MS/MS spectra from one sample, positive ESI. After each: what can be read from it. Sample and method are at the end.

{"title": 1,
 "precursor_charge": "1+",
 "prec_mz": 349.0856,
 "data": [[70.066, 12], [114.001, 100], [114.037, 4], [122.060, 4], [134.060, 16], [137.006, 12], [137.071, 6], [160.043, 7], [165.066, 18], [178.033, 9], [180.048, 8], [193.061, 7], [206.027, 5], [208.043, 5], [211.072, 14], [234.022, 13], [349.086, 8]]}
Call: C16H17N2O5S+; most likely C16H16N2O5S as [M+H]+. No structure assigned. Likely class: Peptidomimetics. Observed at 30 s.
Assigned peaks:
- 70.066: C4H8N+
- 114.001: C4H4NOS+
- 114.037: C5H8NS+
- 122.060: C7H8NO+
- 134.060: C8H8NO+
- 137.006: C7H5OS+
- 137.071: C7H9N2O+
- 160.043: C6H10NO2S+ (loss of C10H7NO3)
- 165.066: C8H9N2O2+ (loss of C8H8O3S)
- 178.033: C9H8NOS+ (loss of C7H9NO4)
- 180.048: C9H10NOS+ (loss of C7H7NO4)
- 193.061: C9H9N2O3+ (loss of C7H8O2S)
- 206.027: C10H8NO2S+ (loss of C6H9NO3)
- 208.043: C10H10NO2S+ (loss of C6H7NO3)
- 211.072: C9H11N2O4+ (loss of C7H6OS)
- 234.022: C11H8NO3S+ (loss of C5H9NO2)
- 349.086: C16H17N2O5S+ precursor

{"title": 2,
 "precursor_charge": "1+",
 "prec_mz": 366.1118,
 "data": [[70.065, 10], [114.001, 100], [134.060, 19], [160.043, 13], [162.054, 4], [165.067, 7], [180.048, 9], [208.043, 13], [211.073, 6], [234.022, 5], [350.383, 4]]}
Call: Neutral formula C16H19N3O5S ([M+H]+); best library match Amoxicillin, SMILES CC1(C)SC2C(NC(=O)C(N)c3ccc(O)cc3)C(=O)N2C1C(=O)O. (Lactams). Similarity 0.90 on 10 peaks. Observed at 31 s.
Assigned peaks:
- 70.065: C4H8N+
- 114.001: C4H4NOS+
- 134.060: C8H8NO+
- 160.043: C6H10NO2S+
- 162.054: C9H8NO2+
- 165.067: C8H9N2O2+ (piece *NC(=O)C(N)c1ccc(O)cc1)
- 180.048: C9H10NOS+ (loss of C7H10N2O4)
- 208.043: C10H10NO2S+ (loss of C6H10N2O3)
- 234.022: C11H8NO3S+ (loss of C5H12N2O2)

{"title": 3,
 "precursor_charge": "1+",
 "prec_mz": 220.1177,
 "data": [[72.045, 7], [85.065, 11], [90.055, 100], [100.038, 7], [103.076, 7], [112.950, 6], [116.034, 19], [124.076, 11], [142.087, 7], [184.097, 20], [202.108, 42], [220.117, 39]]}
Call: C9H17NO5, seen as [M+H]+. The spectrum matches pantothenic acid, CC(C)(CO)C(O)C(=O)NCCC(=O)O (MSI level 2). Class: Organic oxygen compounds > Organooxygen compounds. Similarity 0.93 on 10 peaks. Observed at 31 s.
Assigned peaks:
- 72.045: C3H6NO+ (loss of C6H12O4)
- 85.065: C5H9O+ (loss of C4H9NO4)
- 90.055: C3H8NO2+ (loss of C6H10O3)
- 100.038: C4H6NO2+ (loss of C5H12O3)
- 103.076: C5H11O2+ (piece *C(O)C(C)(C)CO)
- 116.034: C4H6NO3+ (piece *C(=O)NCCC(=O)O)
- 124.076: C7H10NO+ (loss of C2H8O4)
- 142.087: C7H12NO2+ (loss of C2H6O3)
- 184.097: C9H14NO3+ (loss of 2 H2O)
- 202.108: C9H16NO4+ (loss of H2O)
- 220.117: C9H18NO5+ precursor

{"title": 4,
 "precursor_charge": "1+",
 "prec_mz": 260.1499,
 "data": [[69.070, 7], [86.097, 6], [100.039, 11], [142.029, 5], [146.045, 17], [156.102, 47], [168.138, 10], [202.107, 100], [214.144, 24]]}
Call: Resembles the [M+H]+ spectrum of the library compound (CC(=O)OCC(NC(CC(C)C)C(=O)O)C(=O)O, m/z 262.1285); the precursor differs by +CH2 -O. (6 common, 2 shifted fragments) That gives C12H21NO5 ([M+H]+). The link is tentative. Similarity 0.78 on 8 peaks. Observed at 35 s.
Assigned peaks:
- 69.070: C5H9+ (loss of C7H13NO5)
- 86.097: C5H12N+ (loss of C7H10O5)
- 100.039: C4H6NO2+ (loss of C8H16O3)
- 146.045: C5H8NO4+ (loss of C7H14O)
- 156.102: C8H14NO2+ (loss of C4H8O3)
- 168.138: C10H18NO+ (loss of C2H4O4)
- 202.107: C9H16NO4+ (loss of C3H6O)
- 214.144: C11H20NO3+ (loss of CH2O2)

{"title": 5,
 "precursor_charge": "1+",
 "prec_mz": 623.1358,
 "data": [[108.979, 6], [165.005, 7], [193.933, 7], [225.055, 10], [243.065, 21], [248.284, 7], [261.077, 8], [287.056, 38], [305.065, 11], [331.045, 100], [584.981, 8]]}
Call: No confident match or formula. Observed at 39 s.

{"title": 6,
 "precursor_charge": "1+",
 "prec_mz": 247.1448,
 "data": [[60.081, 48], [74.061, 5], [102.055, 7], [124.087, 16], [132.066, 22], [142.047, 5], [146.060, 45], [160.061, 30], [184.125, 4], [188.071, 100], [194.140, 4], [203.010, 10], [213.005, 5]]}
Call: Composition C14H19N2O2+; not identified further. Likely class: Carboxylic acids and derivatives. Observed at 66 s.
Assigned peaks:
- 60.081: C3H10N+ (loss of C11H9NO2)
- 74.061: C3H8NO+ (loss of C11H11NO)
- 102.055: C4H8NO2+ (loss of C10H11N)
- 146.060: C9H8NO+ (loss of C5H11NO)
- 188.071: C11H10NO2+ (loss of C3H9N)

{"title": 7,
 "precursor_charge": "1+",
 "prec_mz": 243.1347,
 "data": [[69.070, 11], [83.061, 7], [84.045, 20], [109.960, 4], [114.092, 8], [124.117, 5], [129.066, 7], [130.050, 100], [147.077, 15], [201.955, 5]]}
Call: C11H19N2O4+; most likely C11H18N2O4 as [M+H]+. No structure assigned. Likely class: Carboxylic acids and derivatives. Observed at 106 s.
Assigned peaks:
- 69.070: C5H9+ (loss of C6H10N2O4)
- 83.061: C4H7N2+ (loss of C7H12O4)
- 84.045: C4H6NO+ (loss of C7H13NO3)
- 114.092: C6H12NO+ (loss of C5H7NO3)
- 129.066: C5H9N2O2+ (loss of C6H10O2)
- 130.050: C5H8NO3+ (loss of C6H11NO)
- 147.077: C5H11N2O3+ (loss of C6H8O)

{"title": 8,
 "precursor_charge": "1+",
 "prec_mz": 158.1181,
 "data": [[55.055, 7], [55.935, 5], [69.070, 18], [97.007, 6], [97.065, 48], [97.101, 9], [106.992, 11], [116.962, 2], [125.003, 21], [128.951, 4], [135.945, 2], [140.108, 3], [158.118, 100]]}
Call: Composition C8H16NO2+; not identified further. Observed at 108 s.
Assigned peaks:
- 55.055: C4H7+ (loss of C4H9NO2)
- 69.070: C5H9+ (loss of C3H7NO2)
- 97.065: C6H9O+ (loss of C2H7NO)
- 97.101: C7H13+ (loss of CH3NO2)
- 140.108: C8H14NO+ (loss of H2O)
- 158.118: C8H16NO2+ precursor

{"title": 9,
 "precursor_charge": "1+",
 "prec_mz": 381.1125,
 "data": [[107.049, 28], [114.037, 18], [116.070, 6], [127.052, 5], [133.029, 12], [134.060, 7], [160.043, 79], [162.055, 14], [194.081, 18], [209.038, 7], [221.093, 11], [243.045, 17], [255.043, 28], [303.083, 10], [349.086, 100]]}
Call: C17H21N2O6S+; most likely C17H20N2O6S as [M+H]+. No structure assigned. Likely class: Peptidomimetics. Observed at 110 s.
Chance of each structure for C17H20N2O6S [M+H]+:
- COC1(NC(=O)COc2ccccc2)C(=O)N2C(C(=O)O)C(C)(C)SC21 0.13
- something else 0.87
Assigned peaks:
- 107.049: C7H7O+
- 114.037: C5H8NS+
- 116.070: C5H10NO2+
- 127.052: C5H7N2O2+
- 133.029: C8H5O2+
- 134.060: C8H8NO+
- 160.043: C6H10NO2S+
- 162.055: C9H8NO2+
- 194.081: C10H12NO3+ (loss of C7H9NO3S)
- 221.093: C11H13N2O3+ (loss of C6H8O3S)
- 243.045: C9H11N2O4S+ (loss of C8H10O2)
- 255.043: C10H11N2O4S+ (loss of C7H10O2)
- 349.086: C16H17N2O5S+ (loss of CH4O)

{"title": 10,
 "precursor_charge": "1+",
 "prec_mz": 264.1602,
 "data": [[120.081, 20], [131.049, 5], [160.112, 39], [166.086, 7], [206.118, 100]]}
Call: C15H22NO3+; most likely C15H21NO3 as [M+H]+. No structure assigned. Likely class: Carboxylic acids and derivatives. Observed at 111 s.
Chance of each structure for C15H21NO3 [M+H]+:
- CC(=O)CC(C)(C)NC(Cc1ccccc1)C(=O)O (in silico) 0.11
- something else 0.89
Assigned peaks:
- 120.081: C8H10N+ (loss of C7H12O3)
- 131.049: C9H7O+ (loss of C6H15NO2)
- 160.112: C11H14N+ (loss of C4H8O3)
- 166.086: C9H12NO2+ (loss of C6H10O)
- 206.118: C12H16NO2+ (loss of C3H6O)

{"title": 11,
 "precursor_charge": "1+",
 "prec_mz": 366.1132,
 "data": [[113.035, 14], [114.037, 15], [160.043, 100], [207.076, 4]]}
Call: C16H20N3O5S+; most likely C16H19N3O5S as [M+H]+. No structure assigned. Likely class: Peptidomimetics. Observed at 112 s.
Chance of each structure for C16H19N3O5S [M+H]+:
- amoxicillin diketopiperazine, CC1(C)SC(C2NC(=O)C(c3ccc(O)cc3)NC2=O)NC1C(=O)O 0.18
- something else 0.82
Assigned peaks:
- 113.035: C4H5N2O2+
- 114.037: C5H8NS+
- 160.043: C6H10NO2S+
- 207.076: C10H11N2O3+ (loss of C6H9NO2S)

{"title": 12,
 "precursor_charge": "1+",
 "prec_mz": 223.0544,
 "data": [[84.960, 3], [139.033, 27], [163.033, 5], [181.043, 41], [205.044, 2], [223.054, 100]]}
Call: C10H11N2O2S+; most likely C10H10N2O2S as [M+H]+. No structure assigned. Observed at 113 s.
Assigned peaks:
- 139.033: C6H7N2S+ (loss of C4H4O2)
- 163.033: C8H7N2S+ (loss of C2H4O2)
- 181.043: C8H9N2OS+ (loss of C2H2O)
- 205.044: C10H9N2OS+ (loss of H2O)
- 223.054: C10H11N2O2S+ precursor

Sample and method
Organism or sample type: Homo sapiens
MS platform: Q Exactive
Study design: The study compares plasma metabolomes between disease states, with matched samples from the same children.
Run details: material: blood plasma; extract: methanol-water 4:1; method: C18 reverse phase, positive mode, Q Exactive; clinical group: Kawasaki disease, acute illness
Data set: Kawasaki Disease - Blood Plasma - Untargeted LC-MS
